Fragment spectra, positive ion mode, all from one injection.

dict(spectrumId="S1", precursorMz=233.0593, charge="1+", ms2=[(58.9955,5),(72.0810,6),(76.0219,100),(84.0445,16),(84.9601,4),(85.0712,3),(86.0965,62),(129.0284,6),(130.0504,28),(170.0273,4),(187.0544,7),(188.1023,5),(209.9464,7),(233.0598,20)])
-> Ion formula C8H13N2O4S+; adduct and structure open. Class: Carboxylic acids and derivatives. tR 22 s.
Fragment ions: 58.9955: C2H3S+ (loss of C6H10N2O4); 72.0810: C4H10N+ (loss of C4H3NO4S); 76.0219: C2H6NS+ (loss of C6H7NO4); 84.0445: C4H6NO+ (loss of C4H7NO3S); 86.0965: C5H12N+ (loss of C3HNO4S); 130.0504: C5H8NO3+ (loss of C3H5NOS); 187.0544: C7H11N2O2S+ (loss of CH2O2); 233.0598: C8H13N2O4S+ precursor
Structure candidates, most likely first: gamma-Glutamylcysteine, NC(CCC(=O)NC(CS)C(=O)O)C(=O)O as [M+H-H2O]+, p=0.30; PyroGlu-Cys, O=C1CCC(C(=O)NC(CS)C(=O)O)N1 as [M+H]+, p=0.05; other, p=0.65

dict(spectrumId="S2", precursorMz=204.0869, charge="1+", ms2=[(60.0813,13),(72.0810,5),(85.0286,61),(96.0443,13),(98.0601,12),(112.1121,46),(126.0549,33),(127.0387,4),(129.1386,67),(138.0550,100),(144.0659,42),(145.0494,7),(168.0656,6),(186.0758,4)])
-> Ion formula C8H14NO5+; adduct and structure open. Class: Organooxygen compounds. tR 30 s.
Fragment ions: 60.0813: C3H10N+ (loss of C5H4O5); 72.0810: C4H10N+ (loss of C4H4O5); 85.0286: C4H5O2+ (loss of C4H9NO3); 96.0443: C5H6NO+ (loss of C3H8O4); 98.0601: C5H8NO+ (loss of C3H6O4); 126.0549: C6H8NO2+ (loss of C2H6O3); 127.0387: C6H7O3+ (loss of C2H7NO2); 138.0550: C7H8NO2+ (loss of CH6O3); 144.0659: C6H10NO3+ (loss of C2H4O2); 145.0494: C6H9O4+ (loss of C2H5NO); 168.0656: C8H10NO3+ (loss of 2 H2O); 186.0758: C8H12NO4+ (loss of H2O)

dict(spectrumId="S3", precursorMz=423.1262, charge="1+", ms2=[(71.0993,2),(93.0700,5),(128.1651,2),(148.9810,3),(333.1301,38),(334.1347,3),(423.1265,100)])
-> Ion C18H24NaO10+, likely [M+Na]+ of C18H24O10; structure open. Class: Carboxylic acids and derivatives. tR 284 s.
Fragment ions: 93.0700: C7H9+; 333.1301: C16H22NaO6+ (loss of C2H2O4); 423.1265: C18H24NaO10+ precursor

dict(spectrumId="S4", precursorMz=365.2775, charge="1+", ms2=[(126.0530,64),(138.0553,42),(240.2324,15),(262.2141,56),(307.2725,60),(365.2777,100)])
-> [M+Na]+ of C19H38N2O3: Lauramidopropyl betaine, CCCCCCCCCCCC(=O)NCCC[N+](C)(C)CC(=O)[O-], or an isomer much like it. Class: Carboxylic acids and derivatives. tR 294 s.
Fragment ions: 126.0530: C4H9NNaO2+; 138.0553: C7H8NO2+; 240.2324: C15H30NO+ (loss of C4H8NNaO2); 262.2141: C15H29NNaO+ (loss of C4H9NO2); 307.2725: C17H36N2NaO+ (loss of C2H2O2); 365.2777: C19H38N2NaO3+ precursor
Structure candidates for C19H38N2O3 [M+Na]+, most likely first: Lauramidopropyl betaine, CCCCCCCCCCCC(=O)NCCC[N+](C)(C)CC(=O)[O-], p=0.96; other, p=0.04

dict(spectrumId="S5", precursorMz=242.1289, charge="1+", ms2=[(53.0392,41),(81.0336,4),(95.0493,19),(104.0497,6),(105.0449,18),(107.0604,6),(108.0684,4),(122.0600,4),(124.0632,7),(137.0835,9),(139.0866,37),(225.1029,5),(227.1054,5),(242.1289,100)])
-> Ion C14H16N3O+, likely [M+H]+ of C14H15N3O; structure open. Class: Benzene and substituted derivatives. tR 337 s.
Fragment ions: 53.0392: C4H5+ (loss of C10H11N3O); 81.0336: C5H5O+ (loss of C9H11N3); 95.0493: C6H7O+ (loss of C8H9N3); 104.0497: C7H6N+ (loss of C7H10N2O); 105.0449: C6H5N2+ (loss of C8H11NO); 107.0604: C6H7N2+ (loss of C8H9NO); 122.0600: C7H8NO+ (loss of C7H8N2); 124.0632: C6H8N2O+•; 137.0835: C8H11NO+•; 139.0866: C7H11N2O+ (loss of C7H5N); 225.1029: C14H13N2O+ (loss of NH3); 227.1054: C13H13N3O+•; 242.1289: C14H16N3O+ precursor
Structure candidates for C14H15N3O [M+H]+, most likely first: 2-methoxy-5-methyl-4-phenyldiazenylaniline, COc1cc(N=Nc2ccccc2)c(C)cc1N, p=0.46; 5-methoxy-2-methyl-4-phenyldiazenylaniline, COc1cc(N)c(C)cc1N=Nc1ccccc1, p=0.09; 5-methoxy-2-methyl-3-phenyldiazenylaniline, COc1cc(N)c(C)c(N=Nc2ccccc2)c1, p=0.04; other, p=0.41

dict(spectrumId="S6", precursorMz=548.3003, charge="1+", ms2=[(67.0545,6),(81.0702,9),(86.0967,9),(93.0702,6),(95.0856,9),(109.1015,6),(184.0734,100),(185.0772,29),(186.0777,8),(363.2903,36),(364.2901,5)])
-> Lipid LPS 20:3 (C26H46NO9P, [M+H]+); chains and positions are not fixed. tR 371 s.
Fragment ions: 67.0545: C5H7+; 81.0702: C6H9+; 86.0967: C5H12N+; 93.0702: C7H9+; 95.0856: C7H11+; 109.1015: C8H13+; 184.0734: C5H15NO4P+; 363.2903: C23H39O3+ (loss of C3H8NO6P)

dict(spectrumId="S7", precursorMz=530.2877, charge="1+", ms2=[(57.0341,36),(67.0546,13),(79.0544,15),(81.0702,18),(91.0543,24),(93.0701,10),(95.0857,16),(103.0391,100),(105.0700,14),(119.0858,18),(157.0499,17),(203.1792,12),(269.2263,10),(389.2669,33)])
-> Ion formula C26H45NO8P+; adduct and structure open. Class: Glycerophospholipids. tR 373 s.
Fragment ions: 57.0341: C3H5O+; 67.0546: C5H7+; 79.0544: C6H7+; 81.0702: C6H9+; 91.0543: C7H7+; 93.0701: C7H9+; 95.0857: C7H11+; 103.0391: C4H7O3+; 105.0700: C8H9+; 119.0858: C9H11+; 157.0499: C7H9O4+; 203.1792: C15H23+; 269.2263: C20H29+

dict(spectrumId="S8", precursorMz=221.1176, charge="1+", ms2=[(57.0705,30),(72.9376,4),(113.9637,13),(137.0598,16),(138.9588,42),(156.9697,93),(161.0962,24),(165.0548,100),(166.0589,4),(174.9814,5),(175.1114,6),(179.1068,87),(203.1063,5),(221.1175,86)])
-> Ion formula C13H17O3+; adduct and structure open. tR 386 s.
Fragment ions: 57.0705: C4H9+ (loss of C9H8O3); 137.0598: C8H9O2+ (loss of C5H8O); 161.0962: C11H13O+ (loss of C2H4O2); 165.0548: C9H9O3+ (loss of C4H8); 175.1114: C12H15O+ (loss of CH2O2); 179.1068: C11H15O2+ (loss of C2H2O); 203.1063: C13H15O2+ (loss of H2O); 221.1175: C13H17O3+ precursor
Structure candidates for C13H16O3 [M+H]+, most likely first: 1-(5-Acetyl-2-hydroxyphenyl)-3-methylbutan-1-one, CC(=O)c1ccc(O)c(C(=O)CC(C)C)c1, p=0.12; other, p=0.88

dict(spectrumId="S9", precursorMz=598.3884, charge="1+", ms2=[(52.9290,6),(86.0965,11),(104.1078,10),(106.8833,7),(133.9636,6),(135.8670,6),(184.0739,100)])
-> Lipid: LPC 24:5 (C32H56NO7P, [M+H]+). The chain is known only by its carbons and double bonds. tR 401 s.
Fragment ions: 86.0965: C5H12N+; 104.1078: C5H14NO+; 133.9636: C2HNO4P+; 184.0739: C5H15NO4P+

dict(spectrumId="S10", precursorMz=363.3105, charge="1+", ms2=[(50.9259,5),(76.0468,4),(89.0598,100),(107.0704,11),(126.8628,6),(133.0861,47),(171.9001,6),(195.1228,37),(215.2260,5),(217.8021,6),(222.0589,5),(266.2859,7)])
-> Ion C20H43O5+, likely [M+H]+ of C20H42O5; structure open. tR 423 s.
Fragment ions: 107.0704: C4H11O3+; 195.1228: C8H19O5+ (loss of C12H24)
Structure candidates for C20H42O5 [M+H]+, most likely first: 3,6,9,12-Tetraoxatetracosan-1-ol, CCCCCCCCCCCCOCCOCCOCCOCCO, p=0.30; 2-[2-[2-(2-dodecan-2-yloxyethoxy)ethoxy]ethoxy]ethanol, CCCCCCCCCCC(C)OCCOCCOCCOCCO, p=0.08; other, p=0.62

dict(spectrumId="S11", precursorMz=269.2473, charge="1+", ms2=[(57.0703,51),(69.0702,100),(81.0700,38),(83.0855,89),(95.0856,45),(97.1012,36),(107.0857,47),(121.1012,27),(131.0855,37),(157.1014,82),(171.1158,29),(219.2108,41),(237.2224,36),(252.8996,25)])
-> Ion formula C17H33O2+; adduct and structure open. tR 438 s.
Fragment ions: 57.0703: C4H9+; 69.0702: C5H9+; 81.0700: C6H9+ (loss of C11H24O2); 83.0855: C6H11+ (loss of C11H22O2); 95.0856: C7H11+ (loss of C10H22O2); 97.1012: C7H13+ (loss of C10H20O2); 107.0857: C8H11+ (loss of C9H22O2); 121.1012: C9H13+ (loss of C8H20O2); 219.2108: C16H27+ (loss of CH6O2); 237.2224: C16H29O+ (loss of CH4O)

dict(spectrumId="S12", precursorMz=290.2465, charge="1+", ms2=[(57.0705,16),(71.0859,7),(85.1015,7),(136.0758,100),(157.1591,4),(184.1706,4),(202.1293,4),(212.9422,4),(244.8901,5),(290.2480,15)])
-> Ion C19H32NO+, likely [M+H]+ of C19H31NO; structure open. tR 447 s.
Fragment ions: 57.0705: C4H9+; 71.0859: C5H11+; 85.1015: C6H13+; 136.0758: C8H10NO+ (loss of C11H22); 290.2480: C19H32NO+ precursor

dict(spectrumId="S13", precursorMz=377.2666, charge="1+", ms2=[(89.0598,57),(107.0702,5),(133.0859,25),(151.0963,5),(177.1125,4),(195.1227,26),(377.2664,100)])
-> Ion formula C21H38NaO4+; adduct and structure open. This ion alone may not settle the call. tR 447 s.
Fragment ions: 107.0702: C4H11O3+; 151.0963: C6H15O4+; 377.2664: C21H38NaO4+ precursor

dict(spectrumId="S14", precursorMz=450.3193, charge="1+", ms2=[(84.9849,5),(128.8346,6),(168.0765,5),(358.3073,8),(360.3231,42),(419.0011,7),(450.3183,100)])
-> Lipid CAR 17:1;O (C24H45NO5, [M+Na]+); chains and positions are not fixed. This ion alone may not settle the call. tR 451 s.
Fragment ions: 358.3073: C22H41NNaO+ (loss of C2H4O4); 360.3231: C22H43NNaO+ (loss of C2H2O4); 450.3183: C24H45NNaO5+ precursor

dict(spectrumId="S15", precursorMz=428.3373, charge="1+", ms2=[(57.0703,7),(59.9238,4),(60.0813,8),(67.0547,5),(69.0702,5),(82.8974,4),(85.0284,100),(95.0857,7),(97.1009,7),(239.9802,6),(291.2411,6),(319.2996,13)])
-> CAR 17:1;O, C24H45NO5, [M+H]+; acylcarnitine by its class-specific fragments. tR 451 s.
Fragment ions: 57.0703: C4H9+; 60.0813: C3H10N+; 67.0547: C5H7+; 69.0702: C5H9+; 85.0284: C4H5O2+; 95.0857: C7H11+; 97.1009: C7H13+; 319.2996: C22H39O+ (loss of C2H7NO4)

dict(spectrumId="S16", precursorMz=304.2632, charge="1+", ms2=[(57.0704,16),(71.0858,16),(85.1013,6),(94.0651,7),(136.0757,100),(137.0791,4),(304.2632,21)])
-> Ion formula C20H34NO+; adduct and structure open. tR 465 s.
Fragment ions: 57.0704: C4H9+; 71.0858: C5H11+; 85.1013: C6H13+; 94.0651: C6H8N+; 136.0757: C8H10NO+ (loss of C12H24); 304.2632: C20H34NO+ precursor
Structure candidates for C20H33NO [M+H]+, most likely first: N-(4-dodecylphenyl)acetamide, CCCCCCCCCCCCc1ccc(NC(C)=O)cc1, p=0.10; other, p=0.90

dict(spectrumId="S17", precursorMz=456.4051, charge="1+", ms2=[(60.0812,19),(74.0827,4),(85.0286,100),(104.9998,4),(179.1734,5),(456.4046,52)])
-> Ion formula C27H54NO4+; adduct and structure open. Class: Fatty Acyls. tR 489 s.
Fragment ions: 60.0812: C3H10N+; 85.0286: C4H5O2+; 456.4046: C27H54NO4+ precursor

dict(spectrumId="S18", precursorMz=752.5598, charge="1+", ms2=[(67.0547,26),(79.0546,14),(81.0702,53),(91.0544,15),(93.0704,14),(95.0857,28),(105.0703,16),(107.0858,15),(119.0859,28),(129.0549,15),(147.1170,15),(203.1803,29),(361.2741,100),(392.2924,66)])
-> C43H78NO7P, [M+H]+: PE O-38:5 or an isomer (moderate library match). Compound class: ether phosphatidylethanolamine. tR 560 s.
Fragment ions: 91.0544: C7H7+; 93.0704: C7H9+; 95.0857: C7H11+; 105.0703: C8H9+; 107.0858: C8H11+; 119.0859: C9H11+; 129.0549: C6H9O3+; 147.1170: C11H15+; 203.1803: C15H23+; 361.2741: C23H37O3+; 392.2924: C20H43NO4P+

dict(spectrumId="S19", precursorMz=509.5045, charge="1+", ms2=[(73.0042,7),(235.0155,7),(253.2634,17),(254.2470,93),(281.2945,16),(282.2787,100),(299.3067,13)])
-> Ion C32H65N2O2+, likely [M+H]+ of C32H64N2O2; structure open. Class: Fatty Acyls. tR 626 s.
Fragment ions: 253.2634: C16H33N2+; 281.2945: C18H37N2+; 282.2787: C18H36NO+; 299.3067: C18H39N2O+
Structure candidates for C32H64N2O2 [M+H]+, most likely first: N-[2-(tetradecanoylamino)ethyl]hexadecanamide, CCCCCCCCCCCCCCCC(=O)NCCNC(=O)CCCCCCCCCCCCC, p=0.50; other, p=0.50

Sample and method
Organism: Mus musculus
MS platform: Q Exactive
Preparation in this study: Tissue extracted with methanol-water (1:1), sulfamethoxine internal standard; reverse phase C18 LC-MS/MS on Q Exactive, positive electrospray ionization.
Extract: methanol-water (1:1)
Method: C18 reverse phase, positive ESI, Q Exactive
Sex: female
Material: ovary
Data set: ABX 3D Mouse Plates 17-21
Repository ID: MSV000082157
